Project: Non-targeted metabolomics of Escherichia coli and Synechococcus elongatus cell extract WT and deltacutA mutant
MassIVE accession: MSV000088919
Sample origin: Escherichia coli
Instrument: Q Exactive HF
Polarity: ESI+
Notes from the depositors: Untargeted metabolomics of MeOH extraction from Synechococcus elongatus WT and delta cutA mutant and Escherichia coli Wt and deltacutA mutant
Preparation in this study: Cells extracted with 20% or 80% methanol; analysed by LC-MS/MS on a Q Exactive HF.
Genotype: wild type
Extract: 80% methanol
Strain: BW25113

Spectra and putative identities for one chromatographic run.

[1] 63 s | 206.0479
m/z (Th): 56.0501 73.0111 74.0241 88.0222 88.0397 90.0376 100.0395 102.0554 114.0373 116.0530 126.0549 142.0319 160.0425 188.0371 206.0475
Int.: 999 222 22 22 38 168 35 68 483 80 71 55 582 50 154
C7H12NO4S+; most likely C7H11NO4S as [M+H]+. No structure assigned. Likely class: Carboxylic acids and derivatives. (p = 0.98).
Chance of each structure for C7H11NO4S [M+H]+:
  CC1(C(=O)O)NC(C(=O)O)CCS1 (in silico) (0.16)
  1,4-thiazepane-3,5-dicarboxylic acid, O=C(O)C1CCSCC(C(=O)O)N1 (0.16)
  2-ethyl-1,3-thiazolidine-2,4-dicarboxylic acid, CCC1(C(=O)O)NC(C(=O)O)CS1 (0.04)
  other (0.64)
Peaks:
  56.0501 C3H6N+
  73.0111 C3H5S+
  90.0376 C3H8NS+
  102.0554 C4H8NO2+
  114.0373 C5H8NS+ loss of C2H4O4
  116.0530 C5H10NS+ loss of C2H2O4
  126.0549 C6H8NO2+ loss of CH4O2S
  142.0319 C6H8NOS+ loss of CH2O2 + H2O
  160.0425 C6H10NO2S+ loss of CH2O2
  188.0371 C7H10NO3S+ loss of H2O
  206.0475 C7H12NO4S+ (precursor)

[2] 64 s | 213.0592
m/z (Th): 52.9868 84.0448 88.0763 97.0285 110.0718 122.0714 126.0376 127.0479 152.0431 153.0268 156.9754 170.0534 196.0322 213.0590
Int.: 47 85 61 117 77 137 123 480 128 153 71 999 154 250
C5H10N4NaO4+; most likely C5H10N4O4 as [M+Na]+. No structure assigned. Likely class: Carboxylic acids and derivatives. (p = 0.97).
Chance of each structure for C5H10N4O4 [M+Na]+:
  2,3-bis(carbamoylamino)propanoic acid, NC(=O)NCC(NC(N)=O)C(=O)O (in silico) (0.15)
  NC(=O)N(CC(N)C(=O)O)C(N)=O (in silico) (0.07)
  other (0.78)
Peaks:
  84.0448 C4H6NO+
  88.0763 C4H10NO+
  110.0718 C5H8N3+
  127.0479 C3H8N2NaO2+ loss of C2H2N2O2
  152.0431 C4H7N3NaO2+ loss of CH3NO2
  153.0268 C4H6N2NaO3+ loss of CH4N2O
  170.0534 C4H9N3NaO3+ loss of HNCO
  196.0322 C5H7N3NaO4+ loss of NH3
  213.0590 C5H10N4NaO4+ (precursor)

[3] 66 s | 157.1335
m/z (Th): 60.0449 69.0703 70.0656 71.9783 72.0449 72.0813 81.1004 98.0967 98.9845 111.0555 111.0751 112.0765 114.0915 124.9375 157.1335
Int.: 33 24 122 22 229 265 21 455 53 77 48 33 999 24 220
C8H17N2O+; most likely C8H16N2O as [M+H]+. No structure assigned. (p = 0.95).
Chance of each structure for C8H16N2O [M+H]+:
  C=CNCCCCNC(C)=O (in silico) (0.14)
  other (0.86)
Peaks:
  70.0656 C4H8N+ loss of C4H9NO
  72.0449 C3H6NO+ loss of C5H11N
  72.0813 C4H10N+ loss of C4H7NO
  98.0967 C6H12N+ loss of C2H5NO
  114.0915 C6H12NO+ loss of C2H5N
  157.1335 C8H17N2O+ (precursor)

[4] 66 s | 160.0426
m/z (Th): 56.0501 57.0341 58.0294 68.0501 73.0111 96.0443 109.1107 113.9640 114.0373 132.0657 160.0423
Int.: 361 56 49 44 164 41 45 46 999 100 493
Composition C6H10NO2S+; not identified further. May be an in-source fragment. (p = 1.00).
Peaks:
  56.0501 C3H6N+
  57.0341 C3H5O+
  58.0294 C2H4NO+
  68.0501 C4H6N+ loss of C2H4O2S
  73.0111 C3H5S+ loss of C3H5NO2
  96.0443 C5H6NO+ loss of CH4OS
  114.0373 C5H8NS+ loss of CH2O2
  160.0423 C6H10NO2S+ (precursor)

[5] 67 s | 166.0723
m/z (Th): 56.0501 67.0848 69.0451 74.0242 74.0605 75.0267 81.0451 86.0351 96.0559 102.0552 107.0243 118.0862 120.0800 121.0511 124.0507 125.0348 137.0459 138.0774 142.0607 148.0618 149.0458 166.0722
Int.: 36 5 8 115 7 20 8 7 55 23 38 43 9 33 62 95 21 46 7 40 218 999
C6H8N5O+; most likely C6H7N5O as [M+H]+. No structure assigned. (p = 0.97).
Peaks:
  56.0501 C3H6N+
  96.0559 C4H6N3+ loss of C2H2N2O
  107.0243 C5H3N2O+ loss of CH5N3
  121.0511 C5H5N4+ loss of CH3NO
  124.0507 C5H6N3O+ loss of CH2N2
  137.0459 C5H5N4O+ loss of CH3N
  138.0774 C5H8N5+ loss of CO
  148.0618 C6H6N5+ loss of H2O
  149.0458 C6H5N4O+ loss of NH3
  166.0722 C6H8N5O+ (precursor)

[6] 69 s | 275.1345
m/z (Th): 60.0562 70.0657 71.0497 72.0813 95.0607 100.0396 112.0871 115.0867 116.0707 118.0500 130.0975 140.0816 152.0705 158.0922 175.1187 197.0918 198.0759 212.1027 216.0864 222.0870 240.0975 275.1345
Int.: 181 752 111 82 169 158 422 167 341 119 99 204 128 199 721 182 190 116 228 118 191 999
Formula C10H18N4O5, ion [M+H]+. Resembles 5-carbamimidamido-2-(3-carboxypropanoylamino)pentanoic acid (N=C(N)NCCCC(NC(=O)CCC(=O)O)C(=O)O) but not peak for peak; possibly an isomer.
Peaks:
  70.0657 C4H8N+
  95.0607 C5H7N2+
  112.0871 C5H10N3+
  116.0707 C5H10NO2+
  140.0816 C6H10N3O+
  158.0922 C6H12N3O2+
  175.1187 C6H15N4O2+
  197.0918 C9H13N2O3+ loss of CH6N2O2
  198.0759 C9H12NO4+ loss of CH7N3O
  212.1027 C9H14N3O3+ loss of CH5NO2
  216.0864 C9H14NO5+ loss of CH5N3
  222.0870 C10H12N3O3+ loss of 2 H2O + NH3
  240.0975 C10H14N3O4+ loss of H2O + NH3
  275.1345 C10H19N4O5+ (precursor)

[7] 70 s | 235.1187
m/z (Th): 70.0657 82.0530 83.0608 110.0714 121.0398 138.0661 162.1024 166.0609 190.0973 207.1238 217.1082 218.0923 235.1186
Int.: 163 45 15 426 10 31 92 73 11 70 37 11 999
Composition C11H15N4O2+; not identified further. Likely class: Carboxylic acids and derivatives. (p = 1.00).
Peaks:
  70.0657 C4H8N+
  110.0714 C5H8N3+
  138.0661 C6H8N3O+ loss of C5H7NO
  162.1024 C9H12N3+ loss of C2H3NO2
  166.0609 C7H8N3O2+ loss of C4H7N
  207.1238 C10H15N4O+ loss of CO
  217.1082 C11H13N4O+ loss of H2O
  235.1186 C11H15N4O2+ (precursor)

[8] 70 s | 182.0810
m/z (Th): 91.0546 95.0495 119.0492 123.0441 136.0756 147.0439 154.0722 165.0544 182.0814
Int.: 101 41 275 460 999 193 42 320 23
Neutral formula C9H11NO3 ([M+H]+); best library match Tyrosine, SMILES NC(Cc1ccc(O)cc1)C(=O)O.
Peaks:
  91.0546 C7H7+ loss of C2H5NO3
  95.0495 C6H7O+ loss of C3H5NO2
  119.0492 C8H7O+ loss of CH5NO2
  123.0441 C7H7O2+ loss of C2H5NO
  136.0756 C8H10NO+ loss of CH2O2
  147.0439 C9H7O2+ loss of H2O + NH3
  165.0544 C9H9O3+ loss of NH3
  182.0814 C9H12NO3+ (precursor)
